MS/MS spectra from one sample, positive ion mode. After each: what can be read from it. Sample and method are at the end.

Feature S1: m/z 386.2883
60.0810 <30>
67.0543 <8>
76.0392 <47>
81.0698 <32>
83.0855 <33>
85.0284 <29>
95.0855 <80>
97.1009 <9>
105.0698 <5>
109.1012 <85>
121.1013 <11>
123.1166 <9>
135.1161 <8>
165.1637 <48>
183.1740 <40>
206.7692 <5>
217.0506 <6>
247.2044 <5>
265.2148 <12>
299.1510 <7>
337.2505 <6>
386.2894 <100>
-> Composition C21H40NO5+; not identified further. (p = 1.00). RT = 328 s.
Fragment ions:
- 60.0810 C3H10N+
- 67.0543 C5H7+
- 76.0392 C2H6NO2+
- 81.0698 C6H9+
- 83.0855 C6H11+
- 85.0284 C4H5O2+
- 95.0855 C7H11+
- 97.1009 C7H13+
- 105.0698 C8H9+
- 109.1012 C8H13+
- 121.1013 C9H13+
- 123.1166 C9H15+
- 135.1161 C10H15+
- 165.1637 C12H21+
- 183.1740 C12H23O+
- 386.2894 C21H40NO5+ (precursor)

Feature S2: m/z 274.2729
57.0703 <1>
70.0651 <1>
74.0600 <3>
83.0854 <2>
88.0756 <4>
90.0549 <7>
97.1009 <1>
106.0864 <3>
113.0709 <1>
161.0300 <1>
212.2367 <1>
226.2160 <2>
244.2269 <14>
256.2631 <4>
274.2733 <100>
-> Likely formula C16H35NO2 ([M+H]+, ion C16H36NO2+). Likely class: Organonitrogen compounds. (p = 0.80). RT = 315 s.
Candidates, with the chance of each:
- Lauryldiethanolamine, CCCCCCCCCCCCN(CCO)CCO as [M+H]+ 30%
- Palmitic acid, CCCCCCCCCCCCCCCC(=O)O as [M+NH4]+ 8%
- not listed 62%
Fragment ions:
- 57.0703 C4H9+
- 70.0651 C4H8N+
- 74.0600 C3H8NO+
- 83.0854 C6H11+
- 88.0756 C4H10NO+
- 90.0549 C3H8NO2+
- 97.1009 C7H13+
- 106.0864 C4H12NO2+
- 212.2367 C14H30N+ (C2H6O2 lost)
- 226.2160 C14H28NO+ (C2H8O lost)
- 244.2269 C14H30NO2+ (C2H6 lost)
- 256.2631 C16H34NO+ (H2O lost)
- 274.2733 C16H36NO2+ (precursor)

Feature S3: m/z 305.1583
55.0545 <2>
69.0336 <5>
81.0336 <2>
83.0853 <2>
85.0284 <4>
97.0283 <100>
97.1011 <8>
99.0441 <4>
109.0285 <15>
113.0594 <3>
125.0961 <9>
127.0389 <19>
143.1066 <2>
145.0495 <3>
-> Composition C14H25O7+; not identified further. (p = 0.99). RT = 227 s.
Fragment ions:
- 69.0336 C4H5O+
- 85.0284 C4H5O2+
- 97.0283 C5H5O2+
- 97.1011 C7H13+
- 99.0441 C5H7O2+
- 109.0285 C6H5O2+
- 125.0961 C8H13O+
- 127.0389 C6H7O3+

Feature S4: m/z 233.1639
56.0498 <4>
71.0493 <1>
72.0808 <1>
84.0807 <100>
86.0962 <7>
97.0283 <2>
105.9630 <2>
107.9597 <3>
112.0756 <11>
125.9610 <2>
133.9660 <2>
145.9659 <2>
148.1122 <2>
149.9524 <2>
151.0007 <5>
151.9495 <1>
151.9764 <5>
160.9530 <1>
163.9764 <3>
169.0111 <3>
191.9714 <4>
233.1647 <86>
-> Likely formula C14H20N2O ([M+H]+, ion C14H21N2O+). (p = 0.91). RT = 270 s.
Candidates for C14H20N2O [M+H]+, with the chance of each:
- Cc1cccc(C)c1NC(=O)CN(C)C1CC1 (in silico) 10%
- not listed 90%
Fragment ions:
- 84.0807 C5H10N+
- 86.0962 C5H12N+
- 112.0756 C6H10NO+
- 233.1647 C14H21N2O+ (precursor)

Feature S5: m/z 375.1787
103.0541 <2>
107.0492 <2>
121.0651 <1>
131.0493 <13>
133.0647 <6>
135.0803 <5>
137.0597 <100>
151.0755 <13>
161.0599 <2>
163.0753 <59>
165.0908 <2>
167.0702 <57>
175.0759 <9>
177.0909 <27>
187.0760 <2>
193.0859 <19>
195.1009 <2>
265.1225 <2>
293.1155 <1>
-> Level 3: related to the [M+H-H2O]+ ion of Secoisolariciresinol, COc1cc(CC(CO)C(CO)Cc2ccc(O)c(OC)c2)ccc1O, with +CH2O (+30.0106 Da). Ion formula C21H27O6+. The formula is firmer than the structure. RT = 234 s.
Fragment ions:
- 103.0541 C8H7+
- 107.0492 C7H7O+
- 121.0651 C8H9O+
- 131.0493 C9H7O+
- 133.0647 C9H9O+
- 135.0803 C9H11O+
- 137.0597 C8H9O2+
- 151.0755 C9H11O2+
- 161.0599 C10H9O2+
- 163.0753 C10H11O2+
- 165.0908 C10H13O2+
- 167.0702 C9H11O3+
- 175.0759 C11H11O2+
- 177.0909 C11H13O2+
- 187.0760 C12H11O2+
- 193.0859 C11H13O3+
- 195.1009 C11H15O3+
- 265.1225 C18H17O2+

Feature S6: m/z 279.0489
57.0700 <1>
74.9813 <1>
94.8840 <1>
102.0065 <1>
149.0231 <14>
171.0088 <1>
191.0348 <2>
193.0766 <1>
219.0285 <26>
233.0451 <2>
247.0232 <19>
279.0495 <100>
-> Tentative composition C13H11O7+. (p = 0.83). RT = 259 s.
Fragment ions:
- 149.0231 C8H5O3+
- 219.0285 C11H7O5+ (C2H4O2 lost)
- 233.0451 C12H9O5+ (CH2O2 lost)
- 247.0232 C12H7O6+ (CH4O lost)
- 279.0495 C13H11O7+ (precursor)

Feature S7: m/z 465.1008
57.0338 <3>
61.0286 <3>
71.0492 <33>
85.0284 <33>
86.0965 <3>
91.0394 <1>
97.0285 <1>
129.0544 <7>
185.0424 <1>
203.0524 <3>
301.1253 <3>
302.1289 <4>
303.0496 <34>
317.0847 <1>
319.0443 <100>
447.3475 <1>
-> C21H20O12, seen as [M+H]+. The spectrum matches Myricitrin, CC1OC(Oc2c(-c3cc(O)c(O)c(O)c3)oc3cc(O)cc(O)c3c2=O)C(O)C(O)C1O (MSI level 2). No standard was run, so an isomer is possible. Class: Phenylpropanoids and polyketides / Flavonoids. RT = 204 s.
Fragment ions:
- 57.0338 C3H5O+
- 71.0492 C4H7O+
- 85.0284 C4H5O2+
- 129.0544 C6H9O3+
- 303.0496 C15H11O7+
- 319.0443 C15H11O8+

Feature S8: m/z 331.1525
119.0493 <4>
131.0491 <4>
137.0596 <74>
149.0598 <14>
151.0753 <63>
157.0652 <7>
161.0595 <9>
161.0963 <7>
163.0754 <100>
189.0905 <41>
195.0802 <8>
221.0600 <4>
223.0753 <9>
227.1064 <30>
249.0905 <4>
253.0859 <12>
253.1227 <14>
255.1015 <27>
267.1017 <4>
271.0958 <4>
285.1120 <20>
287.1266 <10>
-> Likely formula C19H22O5 ([M+H]+, ion C19H23O5+). (p = 0.93). RT = 216 s.
Fragment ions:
- 137.0596 C8H9O2+
- 149.0598 C9H9O2+
- 151.0753 C9H11O2+
- 157.0652 C11H9O+
- 161.0595 C10H9O2+
- 161.0963 C11H13O+
- 163.0754 C10H11O2+
- 189.0905 C12H13O2+
- 195.0802 C14H11O+
- 227.1064 C15H15O2+
- 253.0859 C16H13O3+ (C3H10O2 lost)
- 253.1227 C17H17O2+ (C2H6O3 lost)
- 255.1015 C16H15O3+ (C3H8O2 lost)
- 271.0958 C16H15O4+ (C3H8O lost)
- 285.1120 C17H17O4+ (C2H6O lost)
- 287.1266 C17H19O4+ (C2H4O lost)

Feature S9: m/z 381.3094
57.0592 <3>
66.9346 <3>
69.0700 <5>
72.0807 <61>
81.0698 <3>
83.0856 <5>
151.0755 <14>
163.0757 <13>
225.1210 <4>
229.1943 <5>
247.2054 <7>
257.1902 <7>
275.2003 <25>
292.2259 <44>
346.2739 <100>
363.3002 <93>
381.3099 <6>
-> Likely formula C22H40N2O3 ([M+H]+, ion C22H41N2O3+). (p = 0.93). RT = 311 s.
Fragment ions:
- 69.0700 C5H9+
- 72.0807 C4H10N+
- 83.0856 C6H11+
- 151.0755 C9H11O2+
- 163.0757 C10H11O2+
- 247.2054 C17H27O+
- 346.2739 C22H36NO2+ (H2O + NH3 lost)
- 363.3002 C22H39N2O2+ (H2O lost)
- 381.3099 C22H41N2O3+ (precursor)

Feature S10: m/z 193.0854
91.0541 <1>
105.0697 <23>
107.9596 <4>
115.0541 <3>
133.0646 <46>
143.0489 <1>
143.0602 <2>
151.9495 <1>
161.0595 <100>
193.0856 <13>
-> Composition C11H13O3+; not identified further. Likely class: Phenols. (p = 1.00). RT = 209 s.
Fragment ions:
- 105.0697 C8H9+ (C3H4O3 lost)
- 133.0646 C9H9O+ (C2H4O2 lost)
- 161.0595 C10H9O2+ (CH4O lost)
- 193.0856 C11H13O3+ (precursor)

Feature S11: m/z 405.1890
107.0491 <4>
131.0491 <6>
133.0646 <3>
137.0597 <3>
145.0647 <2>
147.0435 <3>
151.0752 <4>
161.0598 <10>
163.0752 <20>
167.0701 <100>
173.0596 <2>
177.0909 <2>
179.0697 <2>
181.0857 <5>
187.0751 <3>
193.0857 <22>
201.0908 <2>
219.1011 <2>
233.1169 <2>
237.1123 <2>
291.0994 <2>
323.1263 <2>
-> Composition C22H29O7+; not identified further. (p = 1.00). RT = 228 s.
Fragment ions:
- 107.0491 C7H7O+
- 131.0491 C9H7O+
- 151.0752 C9H11O2+
- 161.0598 C10H9O2+
- 163.0752 C10H11O2+
- 167.0701 C9H11O3+
- 181.0857 C10H13O3+
- 193.0857 C11H13O3+

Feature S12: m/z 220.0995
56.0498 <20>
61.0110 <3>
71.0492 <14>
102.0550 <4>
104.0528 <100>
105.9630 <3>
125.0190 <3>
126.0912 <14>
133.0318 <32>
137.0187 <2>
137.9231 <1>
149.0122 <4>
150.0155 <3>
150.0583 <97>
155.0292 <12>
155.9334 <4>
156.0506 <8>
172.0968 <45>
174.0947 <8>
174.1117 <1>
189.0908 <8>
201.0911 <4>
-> [M+H]+, C9H17NO3S, CCCC(=O)NC(CCSC)C(=O)O, Met-C4:0 [level 2]. RT = 221 s.
Fragment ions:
- 56.0498 C3H6N+
- 61.0110 C2H5S+
- 71.0492 C4H7O+ from *C(=O)CCC
- 102.0550 C4H8NO2+
- 104.0528 C4H10NS+
- 126.0912 C7H12NO+ (C2H6O2S lost)
- 133.0318 C5H9O2S+ from *C(CCSC)C(=O)O
- 150.0583 C5H12NO2S+ from *NC(CCSC)C(=O)O
- 172.0968 C8H14NO3+ (CH4S lost)
- 174.0947 C8H16NOS+ (CH2O2 lost)

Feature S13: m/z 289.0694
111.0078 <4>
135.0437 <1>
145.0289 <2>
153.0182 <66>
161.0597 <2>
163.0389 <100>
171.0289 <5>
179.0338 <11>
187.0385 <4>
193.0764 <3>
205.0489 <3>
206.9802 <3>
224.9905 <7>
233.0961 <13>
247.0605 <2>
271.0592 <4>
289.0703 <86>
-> Eriodictyol, C15H12O6, [M+H]+, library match (level 2). SMILES O=C1CC(c2ccc(O)c(O)c2)Oc2cc(O)cc(O)c21 The isomer O=C1c2cc(O)cc(O)c2OCC1c1ccc(O)c(O)c1 fits about as well. RT = 259 s.
Fragment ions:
- 111.0078 C5H3O3+
- 153.0182 C7H5O4+
- 161.0597 C10H9O2+
- 163.0389 C9H7O3+
- 179.0338 C9H7O4+
- 187.0385 C11H7O3+
- 205.0489 C11H9O4+ (C4H4O2 lost)
- 271.0592 C15H11O5+ (H2O lost)
- 289.0703 C15H13O6+ (precursor)

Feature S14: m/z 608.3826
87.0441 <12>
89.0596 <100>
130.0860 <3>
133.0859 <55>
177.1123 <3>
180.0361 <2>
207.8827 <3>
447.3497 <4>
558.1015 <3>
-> Best structure, with high confidence: HO-PEG13-OH, OCCOCCOCCOCCOCCOCCOCCOCCOCCOCCOCCOCCOCCO (C26H54O14, [M+NH4]+). Likely class: Organooxygen compounds. (p = 0.96). RT = 208 s.
Candidates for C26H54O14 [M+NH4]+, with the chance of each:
- HO-PEG13-OH, OCCOCCOCCOCCOCCOCCOCCOCCOCCOCCOCCOCCOCCO 96%
- not listed 4%
Fragment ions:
- 87.0441 C4H7O2+
- 89.0596 C4H9O2+ from *CCOCCO
- 133.0859 C6H13O3+ from *CCOCCOCCO

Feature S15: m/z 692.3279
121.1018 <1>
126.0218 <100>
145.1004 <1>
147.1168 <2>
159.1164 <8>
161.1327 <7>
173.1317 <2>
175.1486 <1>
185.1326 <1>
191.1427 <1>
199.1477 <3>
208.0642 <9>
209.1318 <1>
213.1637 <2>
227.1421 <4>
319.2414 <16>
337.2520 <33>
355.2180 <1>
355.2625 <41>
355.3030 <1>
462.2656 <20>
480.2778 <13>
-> Likely formula C32H53NO13S ([M+H]+, ion C32H54NO13S+). Likely class: Steroids and steroid derivatives. (p = 0.91). RT = 234 s.
Fragment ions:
- 126.0218 C2H8NO3S+
- 159.1164 C12H15+
- 161.1327 C12H17+
- 208.0642 C7H14NO4S+
- 319.2414 C24H31+
- 337.2520 C24H33O+
- 355.2625 C24H35O2+
- 462.2656 C26H40NO4S+
- 480.2778 C26H42NO5S+

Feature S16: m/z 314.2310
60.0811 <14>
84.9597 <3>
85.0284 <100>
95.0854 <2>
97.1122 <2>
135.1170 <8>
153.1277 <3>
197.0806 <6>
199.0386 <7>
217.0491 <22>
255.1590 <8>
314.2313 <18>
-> acylcarnitine; CAR 10:1; C17H31NO4; [M+H]+. RT = 285 s.
Fragment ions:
- 60.0811 C3H10N+
- 85.0284 C4H5O2+
- 135.1170 C10H15+
- 255.1590 C14H23O4+ (C3H9N lost)
- 314.2313 C17H32NO4+ (precursor)

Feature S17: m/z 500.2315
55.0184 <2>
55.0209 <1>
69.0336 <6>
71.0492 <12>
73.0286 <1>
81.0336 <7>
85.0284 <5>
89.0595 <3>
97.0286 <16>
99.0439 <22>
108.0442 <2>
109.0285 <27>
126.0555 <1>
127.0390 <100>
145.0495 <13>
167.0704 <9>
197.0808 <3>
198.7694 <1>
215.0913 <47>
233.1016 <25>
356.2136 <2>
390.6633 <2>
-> Likely formula C20H34O13 ([M+NH4]+, ion C20H38NO13+). Likely class: Saccharolipids. (p = 1.00). RT = 231 s.
Candidates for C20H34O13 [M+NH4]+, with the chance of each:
- CCCC(=O)OCC1OC(OC2OC(COC(=O)CCC)C(O)C(O)C2O)C(O)C(O)C1O 17%
- CC(C)C(=O)OC1C(OC2OC(CO)C(O)C(O)C2O)OC(CO)C(O)C1OC(=O)C(C)C 4%
- CC(C)C(=O)OCC1OC(OC2OC(COC(=O)C(C)C)C(O)C(O)C2O)C(O)C(O)C1O 4%
- not listed 75%
Fragment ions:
- 69.0336 C4H5O+
- 71.0492 C4H7O+
- 81.0336 C5H5O+
- 85.0284 C4H5O2+
- 97.0286 C5H5O2+
- 99.0439 C5H7O2+
- 109.0285 C6H5O2+
- 127.0390 C6H7O3+
- 145.0495 C6H9O4+
- 167.0704 C9H11O3+
- 215.0913 C10H15O5+
- 233.1016 C10H17O6+

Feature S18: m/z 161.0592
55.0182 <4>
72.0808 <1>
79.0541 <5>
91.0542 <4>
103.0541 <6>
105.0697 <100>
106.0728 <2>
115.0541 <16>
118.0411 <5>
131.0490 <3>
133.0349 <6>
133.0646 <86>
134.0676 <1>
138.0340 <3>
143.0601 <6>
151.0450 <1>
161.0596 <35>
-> Composition C10H9O2+; not identified further. (p = 1.00). RT = 209 s.
Fragment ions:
- 55.0182 C3H3O+
- 79.0541 C6H7+ (C4H2O2 lost)
- 91.0542 C7H7+ (C3H2O2 lost)
- 103.0541 C8H7+ (C2H2O2 lost)
- 105.0697 C8H9+ (C2O2 lost)
- 115.0541 C9H7+ (CH2O2 lost)
- 133.0646 C9H9O+ (CO lost)
- 161.0596 C10H9O2+ (precursor)

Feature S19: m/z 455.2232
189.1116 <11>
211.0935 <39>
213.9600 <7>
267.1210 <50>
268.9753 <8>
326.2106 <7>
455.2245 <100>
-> Likely formula C21H36O9 ([M+Na]+, ion C21H36NaO9+). (p = 0.94). RT = 302 s.
Fragment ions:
- 189.1116 C9H17O4+
- 211.0935 C9H16NaO4+
- 267.1210 C12H20NaO5+
- 455.2245 C21H36NaO9+ (precursor)

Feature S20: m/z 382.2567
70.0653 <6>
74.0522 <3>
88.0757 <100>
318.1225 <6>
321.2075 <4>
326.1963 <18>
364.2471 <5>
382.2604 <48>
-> Likely formula C21H35NO5 ([M+H]+, ion C21H36NO5+). (p = 0.92). RT = 291 s.
Fragment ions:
- 70.0653 C4H8N+
- 88.0757 C4H10NO+
- 326.1963 C17H28NO5+ (C4H8 lost)
- 364.2471 C21H34NO4+ (H2O lost)
- 382.2604 C21H36NO5+ (precursor)

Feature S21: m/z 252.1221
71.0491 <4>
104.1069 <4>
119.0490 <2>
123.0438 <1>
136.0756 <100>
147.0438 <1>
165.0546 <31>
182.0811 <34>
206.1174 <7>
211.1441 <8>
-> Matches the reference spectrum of Tyr-C4:0. Formula C13H17NO4, ion [M+H]+, structure CCCC(=O)NC(Cc1ccc(O)cc1)C(=O)O. RT = 205 s.
Fragment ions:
- 71.0491 C4H7O+ from *C(=O)CCC
- 119.0490 C8H7O+
- 123.0438 C7H7O2+
- 136.0756 C8H10NO+ tyrosine immonium
- 147.0438 C9H7O2+
- 165.0546 C9H9O3+ from *C(Cc1ccc(O)cc1)C(=O)O
- 182.0811 C9H12NO3+ from *NC(Cc1ccc(O)cc1)C(=O)O
- 206.1174 C12H16NO2+ (CH2O2 lost)

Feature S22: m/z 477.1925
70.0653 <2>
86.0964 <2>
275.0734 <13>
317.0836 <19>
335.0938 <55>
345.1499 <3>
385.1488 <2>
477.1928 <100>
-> Likely formula C19H34O12 ([M+Na]+, ion C19H34NaO12+). Likely class: Fatty Acyls. (p = 0.93). RT = 208 s.
Fragment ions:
- 275.0734 C9H16NaO8+
- 317.0836 C11H18NaO9+
- 335.0938 C11H20NaO10+
- 477.1928 C19H34NaO12+ (precursor)

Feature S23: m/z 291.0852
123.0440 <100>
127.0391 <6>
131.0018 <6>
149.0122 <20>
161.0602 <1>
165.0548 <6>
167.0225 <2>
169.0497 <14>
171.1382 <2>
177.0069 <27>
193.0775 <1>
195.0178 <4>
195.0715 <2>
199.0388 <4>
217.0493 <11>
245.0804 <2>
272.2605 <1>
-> Likely formula C15H14O6 ([M+H]+, ion C15H15O6+). Likely class: Linear 1,3-diarylpropanoids. (p = 0.94). RT = 257 s.
Candidates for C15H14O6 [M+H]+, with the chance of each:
- 3-Hydroxyphloretin, O=C(CCc1ccc(O)c(O)c1)c1c(O)cc(O)cc1O 46%
- Cc1cc(O)c(C(=O)CCc2ccc(O)c(O)c2)c(=O)o1 4%
- not listed 50%
Fragment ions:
- 123.0440 C7H7O2+
- 127.0391 C6H7O3+
- 165.0548 C9H9O3+
- 169.0497 C8H9O4+
- 217.0493 C12H9O4+ (C3H6O2 lost)

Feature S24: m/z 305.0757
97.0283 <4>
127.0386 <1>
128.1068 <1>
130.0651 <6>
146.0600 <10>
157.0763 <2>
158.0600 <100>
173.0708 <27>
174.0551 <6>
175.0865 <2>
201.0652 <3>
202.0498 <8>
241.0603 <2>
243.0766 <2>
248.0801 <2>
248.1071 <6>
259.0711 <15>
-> Likely formula C14H12N2O6 ([M+H]+, ion C14H13N2O6+). (p = 0.89). RT = 198 s.
Fragment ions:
- 97.0283 C5H5O2+
- 130.0651 C9H8N+
- 146.0600 C9H8NO+
- 158.0600 C10H8NO+
- 173.0708 C10H9N2O+
- 174.0551 C10H8NO2+
- 202.0498 C11H8NO3+
- 259.0711 C13H11N2O4+ (CH2O2 lost)

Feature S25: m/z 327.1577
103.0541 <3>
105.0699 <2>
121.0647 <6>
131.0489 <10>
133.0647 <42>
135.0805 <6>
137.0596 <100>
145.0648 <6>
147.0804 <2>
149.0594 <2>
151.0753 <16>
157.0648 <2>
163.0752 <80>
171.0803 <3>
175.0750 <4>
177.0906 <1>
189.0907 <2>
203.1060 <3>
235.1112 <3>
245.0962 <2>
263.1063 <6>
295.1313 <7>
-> Composition C20H23O4+; not identified further. (p = 1.00). RT = 240 s.
Candidates, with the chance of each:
- Secoisolariciresinol, COc1cc(CC(CO)C(CO)Cc2ccc(O)c(OC)c2)ccc1O as [M+H-2H2O]+ 30%
- COc1ccc2c(c1)CC(C1COc3ccc(OC)cc3C1)CO2 as [M+H]+ 3%
- not listed 67%
Fragment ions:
- 121.0647 C8H9O+
- 131.0489 C9H7O+
- 133.0647 C9H9O+
- 135.0805 C9H11O+
- 137.0596 C8H9O2+
- 145.0648 C10H9O+
- 151.0753 C9H11O2+
- 163.0752 C10H11O2+
- 263.1063 C18H15O2+ (C2H8O2 lost)

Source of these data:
Organism or sample type: Varecia variegata
Mass spectrometer: Q Exactive
Extract: 50% methanol
Method: LC-MS/MS, Q Exactive, DDA
Material: feces
Title: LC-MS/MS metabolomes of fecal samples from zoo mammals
